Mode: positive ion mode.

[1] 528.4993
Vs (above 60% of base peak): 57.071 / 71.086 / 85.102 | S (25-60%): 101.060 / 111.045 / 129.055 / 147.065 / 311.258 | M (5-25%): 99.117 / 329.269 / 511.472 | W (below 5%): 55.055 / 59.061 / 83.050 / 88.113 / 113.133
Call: Likely formula C32H62O4 ([M+NH4]+, ion C32H66NO4+). (p = 0.99). RT = 12.8 min.
Assigned peaks: 55.055 = C4H7+; 57.071 = C4H9+; 71.086 = C5H11+; 83.050 = C5H7O+; 85.102 = C6H13+; 99.117 = C7H15+; 101.060 = C5H9O2+; 111.045 = C6H7O2+; 113.133 = C8H17+; 129.055 = C6H9O3+; 147.065 = C6H11O4+; 329.269 = C19H37O4+ (C13H29N lost); 511.472 = C32H63O4+ (NH3 lost)
Possible structures for C32H62O4 [M+NH4]+ (probability): 23% bis(11-methyldodecyl) hexanedioate, CC(C)CCCCCCCCCCOC(=O)CCCCC(=O)OCCCCCCCCCCC(C)C; 6% ditridecyl hexanedioate, CCCCCCCCCCCCCOC(=O)CCCCC(=O)OCCCCCCCCCCCCC; 5% bis(3-butylnonyl) hexanedioate, CCCCCCC(CCCC)CCOC(=O)CCCCC(=O)OCCC(CCCC)CCCCCC; 66% other

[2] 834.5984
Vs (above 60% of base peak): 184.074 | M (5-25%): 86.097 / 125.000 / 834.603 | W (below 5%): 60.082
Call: [M+H]+ of PC 40:6, C48H84NO8P (rule-based lipid annotation). RT = 12.8 min.
Assigned peaks: 60.082 = C3H10N+; 86.097 = C5H12N+; 125.000 = C2H6O4P+; 184.074 = C5H15NO4P+; 834.603 = precursor

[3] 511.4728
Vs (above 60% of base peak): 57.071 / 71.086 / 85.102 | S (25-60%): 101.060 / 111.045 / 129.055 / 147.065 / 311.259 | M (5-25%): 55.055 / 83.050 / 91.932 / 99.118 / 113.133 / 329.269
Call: Ion formula C32H63O4+; adduct and structure open. (p = 0.99). RT = 12.9 min.
Assigned peaks: 55.055 = C4H7+; 57.071 = C4H9+; 71.086 = C5H11+; 83.050 = C5H7O+; 85.102 = C6H13+; 99.118 = C7H15+; 101.060 = C5H9O2+; 111.045 = C6H7O2+; 113.133 = C8H17+; 129.055 = C6H9O3+; 147.065 = C6H11O4+; 311.259 = C19H35O3+; 329.269 = C19H37O4+ (C13H26 lost)

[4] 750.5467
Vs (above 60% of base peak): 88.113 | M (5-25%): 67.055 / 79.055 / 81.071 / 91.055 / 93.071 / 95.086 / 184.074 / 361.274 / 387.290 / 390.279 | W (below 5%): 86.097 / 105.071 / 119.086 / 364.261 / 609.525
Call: Ion formula C43H77NO7P+; adduct and structure open. (p = 0.91). RT = 13.0 min.
Assigned peaks: 67.055 = C5H7+; 79.055 = C6H7+; 81.071 = C6H9+; 86.097 = C5H12N+; 88.113 = C5H14N+; 91.055 = C7H7+; 93.071 = C7H9+; 95.086 = C7H11+; 119.086 = C9H11+; 184.074 = C5H15NO4P+; 361.274 = C23H37O3+; 364.261 = C18H39NO4P+; 387.290 = C25H39O3+

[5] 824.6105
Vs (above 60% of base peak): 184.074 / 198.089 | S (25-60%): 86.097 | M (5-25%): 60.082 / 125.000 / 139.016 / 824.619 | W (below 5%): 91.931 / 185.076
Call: Likely formula C47H86NO8P ([M+H]+, ion C47H87NO8P+). (p = 0.94). RT = 13.0 min.
Assigned peaks: 60.082 = C3H10N+; 86.097 = C5H12N+; 125.000 = C2H6O4P+; 139.016 = C3H8O4P+; 184.074 = C5H15NO4P+; 198.089 = C6H17NO4P+; 824.619 = precursor

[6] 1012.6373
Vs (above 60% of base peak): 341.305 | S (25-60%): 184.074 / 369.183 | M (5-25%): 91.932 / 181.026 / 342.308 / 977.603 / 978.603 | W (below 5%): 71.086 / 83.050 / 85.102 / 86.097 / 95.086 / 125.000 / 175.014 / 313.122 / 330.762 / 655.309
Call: Not annotated. RT = 12.9 min

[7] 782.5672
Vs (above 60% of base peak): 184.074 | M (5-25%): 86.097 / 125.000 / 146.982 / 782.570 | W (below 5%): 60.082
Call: Ion formula C42H82NNaO8P+; adduct and structure open. Likely class: Glycerophospholipids. (p = 0.95). RT = 13.0 min.
Assigned peaks: 86.097 = C5H12N+; 146.982 = C2H5NaO4P+; 782.570 = precursor

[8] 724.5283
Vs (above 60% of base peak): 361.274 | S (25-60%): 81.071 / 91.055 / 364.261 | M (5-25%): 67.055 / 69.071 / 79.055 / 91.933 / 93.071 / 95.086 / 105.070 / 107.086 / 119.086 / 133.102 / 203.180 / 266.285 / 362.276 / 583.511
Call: Lipid PE O-36:5 (C41H74NO7P, [M+H]+); chains and positions are not fixed. (p = 0.98). RT = 12.9 min.
Assigned peaks: 67.055 = C5H7+; 69.071 = C5H9+; 79.055 = C6H7+; 81.071 = C6H9+; 91.055 = C7H7+; 93.071 = C7H9+; 95.086 = C7H11+; 105.070 = C8H9+; 107.086 = C8H11+; 119.086 = C9H11+; 133.102 = C10H13+; 203.180 = C15H23+; 266.285 = C18H36N+; 361.274 = C23H37O3+; 364.261 = C18H39NO4P+; 583.511 = C39H67O3+ (C2H8NO4P lost)

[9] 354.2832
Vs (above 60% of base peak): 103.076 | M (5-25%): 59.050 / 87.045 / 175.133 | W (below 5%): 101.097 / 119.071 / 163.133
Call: Likely formula C17H36O6 ([M+NH4]+, ion C17H40NO6+). (p = 0.95). RT = 12.7 min.
Assigned peaks: 59.050 = C3H7O+; 87.045 = C4H7O2+; 103.076 = C5H11O2+; 175.133 = C9H19O3+ (C8H21NO3 lost)
Possible structures for C17H36O6 [M+NH4]+ (probability): 42% CCCCOCCOCCOCOCCOCCOCCCC; 58% other

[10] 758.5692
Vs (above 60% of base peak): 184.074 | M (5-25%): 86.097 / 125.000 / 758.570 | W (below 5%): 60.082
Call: Lipid: PC 34:2 (C42H80NO8P, [M+H]+). RT = 12.8 min.
Assigned peaks: 86.097 = C5H12N+; 125.000 = C2H6O4P+; 184.074 = C5H15NO4P+; 758.570 = precursor

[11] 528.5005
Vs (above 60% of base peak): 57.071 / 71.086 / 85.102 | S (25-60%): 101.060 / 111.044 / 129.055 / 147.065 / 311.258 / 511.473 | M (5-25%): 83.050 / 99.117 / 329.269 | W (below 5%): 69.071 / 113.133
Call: Likely formula C32H62O4 ([M+NH4]+, ion C32H66NO4+). (p = 0.99). RT = 13.0 min.
Assigned peaks: 57.071 = C4H9+; 71.086 = C5H11+; 83.050 = C5H7O+; 85.102 = C6H13+; 99.117 = C7H15+; 101.060 = C5H9O2+; 111.044 = C6H7O2+; 129.055 = C6H9O3+; 147.065 = C6H11O4+; 329.269 = C19H37O4+ (C13H29N lost); 511.473 = C32H63O4+ (NH3 lost)
Possible structures for C32H62O4 [M+NH4]+ (probability): 23% bis(11-methyldodecyl) hexanedioate, CC(C)CCCCCCCCCCOC(=O)CCCCC(=O)OCCCCCCCCCCC(C)C; 6% ditridecyl hexanedioate, CCCCCCCCCCCCCOC(=O)CCCCC(=O)OCCCCCCCCCCCCC; 5% bis(3-butylnonyl) hexanedioate, CCCCCCC(CCCC)CCOC(=O)CCCCC(=O)OCCC(CCCC)CCCCCC; 66% other

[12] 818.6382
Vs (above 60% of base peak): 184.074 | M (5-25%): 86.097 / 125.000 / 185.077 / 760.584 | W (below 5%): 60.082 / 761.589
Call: Ion formula C47H90NNaO6P+; adduct and structure open. Another ion of the same compound would help confirm this. (p = 0.93). RT = 12.9 min.
Assigned peaks: 86.097 = C5H12N+

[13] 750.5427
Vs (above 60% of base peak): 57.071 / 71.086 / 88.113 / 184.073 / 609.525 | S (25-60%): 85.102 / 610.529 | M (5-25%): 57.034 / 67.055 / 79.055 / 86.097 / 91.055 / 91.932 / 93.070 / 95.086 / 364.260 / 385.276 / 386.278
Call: Level 4: C43H77NO7P+. RT = 12.7 min.
Assigned peaks: 57.034 = C3H5O+; 57.071 = C4H9+; 67.055 = C5H7+; 71.086 = C5H11+; 79.055 = C6H7+; 85.102 = C6H13+; 86.097 = C5H12N+; 88.113 = C5H14N+; 91.055 = C7H7+; 93.070 = C7H9+; 95.086 = C7H11+; 184.073 = C5H15NO4P+; 364.260 = C18H39NO4P+

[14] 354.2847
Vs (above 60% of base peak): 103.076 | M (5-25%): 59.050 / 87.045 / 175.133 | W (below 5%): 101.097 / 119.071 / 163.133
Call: Likely formula C17H36O6 ([M+NH4]+, ion C17H40NO6+). Likely class: Organooxygen compounds. (p = 0.95). RT = 12.8 min.
Assigned peaks: 59.050 = C3H7O+; 87.045 = C4H7O2+; 103.076 = C5H11O2+; 175.133 = C9H19O3+ (C8H21NO3 lost)
Possible structures for C17H36O6 [M+NH4]+ (probability): 42% CCCCOCCOCCOCOCCOCCOCCCC; 58% other

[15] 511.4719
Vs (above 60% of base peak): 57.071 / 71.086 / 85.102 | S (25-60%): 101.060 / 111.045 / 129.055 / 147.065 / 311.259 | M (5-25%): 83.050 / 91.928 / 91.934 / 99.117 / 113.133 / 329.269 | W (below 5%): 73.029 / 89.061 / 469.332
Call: Ion formula C32H63O4+; adduct and structure open. Likely class: Fatty Acyls. (p = 0.99). RT = 12.8 min.
Assigned peaks: 57.071 = C4H9+; 71.086 = C5H11+; 83.050 = C5H7O+; 85.102 = C6H13+; 99.117 = C7H15+; 101.060 = C5H9O2+; 111.045 = C6H7O2+; 113.133 = C8H17+; 129.055 = C6H9O3+; 147.065 = C6H11O4+; 311.259 = C19H35O3+; 329.269 = C19H37O4+ (C13H26 lost)

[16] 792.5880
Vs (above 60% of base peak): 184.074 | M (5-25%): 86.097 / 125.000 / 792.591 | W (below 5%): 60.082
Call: [M+H]+ of PC O-38:6, C46H82NO7P (rule-based lipid annotation). RT = 12.7 min.
Assigned peaks: 86.097 = C5H12N+; 125.000 = C2H6O4P+; 184.074 = C5H15NO4P+; 792.591 = precursor

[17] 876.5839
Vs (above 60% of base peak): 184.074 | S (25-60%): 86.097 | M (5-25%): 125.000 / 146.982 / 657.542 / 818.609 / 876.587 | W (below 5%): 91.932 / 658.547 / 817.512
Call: Unknown. RT = 12.8 min

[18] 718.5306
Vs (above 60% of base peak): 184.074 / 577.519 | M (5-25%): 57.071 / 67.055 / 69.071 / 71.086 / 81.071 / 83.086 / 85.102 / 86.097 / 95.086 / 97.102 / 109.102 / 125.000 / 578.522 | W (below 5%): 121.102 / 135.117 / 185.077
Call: Ion formula C39H77NO8P+; adduct and structure open. Likely class: Glycerophospholipids. (p = 0.98). RT = 13.0 min.
Assigned peaks: 57.071 = C4H9+; 67.055 = C5H7+; 69.071 = C5H9+; 71.086 = C5H11+; 81.071 = C6H9+; 83.086 = C6H11+; 85.102 = C6H13+; 86.097 = C5H12N+; 95.086 = C7H11+; 97.102 = C7H13+; 109.102 = C8H13+; 125.000 = C2H6O4P+; 184.074 = C5H15NO4P+; 577.519 = C37H69O4+ (C2H8NO4P lost)

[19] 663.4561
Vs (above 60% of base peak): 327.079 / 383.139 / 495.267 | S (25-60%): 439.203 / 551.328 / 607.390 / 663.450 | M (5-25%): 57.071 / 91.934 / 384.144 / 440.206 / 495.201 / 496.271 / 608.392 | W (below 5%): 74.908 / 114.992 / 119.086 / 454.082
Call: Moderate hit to Tris(2,4-di-tert-butylphenyl)phosphate, C(C)(C)(C)c1ccc(OP(=O)(Oc2ccc(C(C)(C)C)cc2C(C)(C)C)Oc2ccc(C(C)(C)C)cc2C(C)(C)C)c(C(C)(C)C)c1; C42H63O4P as [M+H]+. The formula is firmer than the structure. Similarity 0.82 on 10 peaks. RT = 13.0 min.
Assigned peaks: 383.139 = C22H24O4P+; 439.203 = C26H32O4P+; 495.267 = C30H40O4P+ (C12H24 lost); 551.328 = C34H48O4P+ (C8H16 lost); 607.390 = C38H56O4P+ (C4H8 lost); 663.450 = precursor

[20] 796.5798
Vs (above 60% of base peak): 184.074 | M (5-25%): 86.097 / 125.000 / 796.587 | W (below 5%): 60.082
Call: Ion formula probably C45H83NO8P+. RT = 12.7 min.
Assigned peaks: 86.097 = C5H12N+; 125.000 = C2H6O4P+; 184.074 = C5H15NO4P+; 796.587 = precursor

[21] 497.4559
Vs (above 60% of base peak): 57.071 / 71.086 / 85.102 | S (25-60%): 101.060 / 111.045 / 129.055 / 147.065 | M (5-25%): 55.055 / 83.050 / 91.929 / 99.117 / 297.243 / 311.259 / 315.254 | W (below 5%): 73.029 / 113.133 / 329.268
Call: Ion formula C31H61O4+; adduct and structure open. (p = 0.99). RT = 12.8 min.
Assigned peaks: 55.055 = C4H7+; 57.071 = C4H9+; 71.086 = C5H11+; 83.050 = C5H7O+; 85.102 = C6H13+; 99.117 = C7H15+; 101.060 = C5H9O2+; 111.045 = C6H7O2+; 129.055 = C6H9O3+; 147.065 = C6H11O4+; 297.243 = C18H33O3+; 311.259 = C19H35O3+ (C12H26O lost); 315.254 = C18H35O4+ (C13H26 lost)

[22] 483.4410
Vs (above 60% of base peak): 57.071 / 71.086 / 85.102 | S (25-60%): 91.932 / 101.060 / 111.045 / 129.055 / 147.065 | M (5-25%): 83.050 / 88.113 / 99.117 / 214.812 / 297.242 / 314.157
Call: Likely formula C30H58O4 ([M+H]+, ion C30H59O4+). (p = 0.98). RT = 12.9 min.
Assigned peaks: 57.071 = C4H9+; 71.086 = C5H11+; 83.050 = C5H7O+; 85.102 = C6H13+; 99.117 = C7H15+; 101.060 = C5H9O2+; 111.045 = C6H7O2+; 129.055 = C6H9O3+; 147.065 = C6H11O4+; 297.242 = C18H33O3+ (C12H26O lost)
Possible structures for C30H58O4 [M+H]+ (probability): 24% bis(10-methylundecyl) hexanedioate, CC(C)CCCCCCCCCOC(=O)CCCCC(=O)OCCCCCCCCCC(C)C; 9% didodecyl hexanedioate, CCCCCCCCCCCCOC(=O)CCCCC(=O)OCCCCCCCCCCCC; 5% bis(2-ethyldecyl) hexanedioate, CCCCCCCCC(CC)COC(=O)CCCCC(=O)OCC(CC)CCCCCCCC; 4% bis(2-butyloctyl) hexanedioate, CCCCCCC(CCCC)COC(=O)CCCCC(=O)OCC(CCCC)CCCCCC; 58% other

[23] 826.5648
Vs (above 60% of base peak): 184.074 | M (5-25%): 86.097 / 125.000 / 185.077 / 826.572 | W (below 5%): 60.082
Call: No confident match or formula. RT = 12.6 min

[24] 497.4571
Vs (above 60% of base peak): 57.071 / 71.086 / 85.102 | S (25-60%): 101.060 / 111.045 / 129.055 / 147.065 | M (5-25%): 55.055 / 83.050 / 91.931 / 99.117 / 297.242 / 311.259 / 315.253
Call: Ion formula C31H61O4+; adduct and structure open. Likely class: Fatty Acyls. (p = 0.99). RT = 13.0 min.
Assigned peaks: 55.055 = C4H7+; 57.071 = C4H9+; 71.086 = C5H11+; 83.050 = C5H7O+; 85.102 = C6H13+; 99.117 = C7H15+; 101.060 = C5H9O2+; 111.045 = C6H7O2+; 129.055 = C6H9O3+; 147.065 = C6H11O4+; 297.242 = C18H33O3+; 311.259 = C19H35O3+ (C12H26O lost); 315.253 = C18H35O4+ (C13H26 lost)

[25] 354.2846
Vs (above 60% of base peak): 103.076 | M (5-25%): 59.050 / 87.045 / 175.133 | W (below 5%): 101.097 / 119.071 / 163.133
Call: Likely formula C17H36O6 ([M+NH4]+, ion C17H40NO6+). (p = 0.95). RT = 13.0 min.
Assigned peaks: 59.050 = C3H7O+; 87.045 = C4H7O2+; 103.076 = C5H11O2+; 175.133 = C9H19O3+ (C8H21NO3 lost)
Possible structures for C17H36O6 [M+NH4]+ (probability): 42% CCCCOCCOCCOCOCCOCCOCCCC; 58% other

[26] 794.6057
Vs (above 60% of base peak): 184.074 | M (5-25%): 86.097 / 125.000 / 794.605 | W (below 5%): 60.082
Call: Level 3: PC O-38:5 | C46H84NO7P | [M+H]+. RT = 12.9 min.
Assigned peaks: 86.097 = C5H12N+; 125.000 = C2H6O4P+; 184.074 = C5H15NO4P+; 794.605 = precursor

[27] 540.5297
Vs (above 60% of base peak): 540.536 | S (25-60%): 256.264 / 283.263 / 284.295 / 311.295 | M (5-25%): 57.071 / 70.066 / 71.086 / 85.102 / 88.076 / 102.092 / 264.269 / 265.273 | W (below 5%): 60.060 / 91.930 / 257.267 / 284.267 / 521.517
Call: Ion formula C34H70NO3+; adduct and structure open. (p = 0.99). RT = 13.0 min.
Assigned peaks: 57.071 = C4H9+; 70.066 = C4H8N+; 71.086 = C5H11+; 85.102 = C6H13+; 88.076 = C4H10NO+; 102.092 = C5H12NO+; 256.264 = C16H34NO+; 264.269 = C18H34N+; 283.263 = C18H35O2+; 284.295 = C18H38NO+; 311.295 = C20H39O2+; 540.536 = precursor

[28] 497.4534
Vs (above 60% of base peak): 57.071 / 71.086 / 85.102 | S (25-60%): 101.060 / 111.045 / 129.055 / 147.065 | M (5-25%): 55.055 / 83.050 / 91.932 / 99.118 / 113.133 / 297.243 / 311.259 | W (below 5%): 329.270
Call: Ion formula C31H61O4+; adduct and structure open. (p = 0.99). RT = 12.7 min.
Assigned peaks: 55.055 = C4H7+; 57.071 = C4H9+; 71.086 = C5H11+; 83.050 = C5H7O+; 85.102 = C6H13+; 99.118 = C7H15+; 101.060 = C5H9O2+; 111.045 = C6H7O2+; 113.133 = C8H17+; 129.055 = C6H9O3+; 147.065 = C6H11O4+; 297.243 = C18H33O3+; 311.259 = C19H35O3+ (C12H26O lost)

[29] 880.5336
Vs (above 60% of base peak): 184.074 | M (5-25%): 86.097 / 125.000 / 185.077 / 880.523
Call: Unassigned. RT = 12.9 min

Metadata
Organism: Homo sapiens
Acquired on: Q-Exactive
Preparation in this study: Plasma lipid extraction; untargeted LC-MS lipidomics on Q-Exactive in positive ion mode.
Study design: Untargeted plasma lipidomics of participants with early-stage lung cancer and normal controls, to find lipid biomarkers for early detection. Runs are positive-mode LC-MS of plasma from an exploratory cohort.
Clinical group: early-stage lung cancer
Method: positive mode LC-MS, Q-Exactive
Material: plasma
Study: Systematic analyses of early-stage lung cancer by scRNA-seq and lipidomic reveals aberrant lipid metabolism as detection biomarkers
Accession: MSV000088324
